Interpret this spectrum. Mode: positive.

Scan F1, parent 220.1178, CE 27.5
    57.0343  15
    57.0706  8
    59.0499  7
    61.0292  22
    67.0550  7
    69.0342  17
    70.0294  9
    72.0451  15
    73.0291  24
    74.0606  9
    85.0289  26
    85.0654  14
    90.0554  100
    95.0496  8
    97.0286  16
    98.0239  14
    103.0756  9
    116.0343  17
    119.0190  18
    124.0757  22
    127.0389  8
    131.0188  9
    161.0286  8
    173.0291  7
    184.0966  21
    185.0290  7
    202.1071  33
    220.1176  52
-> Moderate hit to pantothenic acid, CC(C)(CO)C(O)C(=O)NCCC(=O)O; C9H17NO5 as [M+H]+. The formula is firmer than the structure. Compound class: Organic oxygen compounds > Organooxygen compounds.
Peak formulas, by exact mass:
220.1176 C9H18NO5+ precursor
202.1071 C9H16NO4+ loss of H2O
184.0966 C9H14NO3+ loss of 2 H2O
124.0757 C7H10NO+ loss of C2H8O4
116.0343 C4H6NO3+ loss of C5H12O2
103.0756 C5H11O2+ loss of C4H7NO3
98.0239 C4H4NO2+ loss of C5H14O3
95.0496 C6H7O+ loss of C3H11NO4
90.0554 C3H8NO2+ loss of C6H10O3
85.0654 C5H9O+ loss of C4H9NO4
73.0291 C3H5O2+ loss of C6H13NO3
72.0451 C3H6NO+ loss of C6H12O4
70.0294 C3H4NO+ loss of C6H14O4
67.0550 C5H7+ loss of C4H11NO5
59.0499 C3H7O+ loss of C6H11NO4
57.0706 C4H9+ loss of C5H9NO5

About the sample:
Organism listed for the study: Quercus aliena var. acutiserrata
Acquired on: Q Exactive
Data set: Reference metabolome of Quercus aliena var. acutiserrata, several tissues, redundant spectra removed
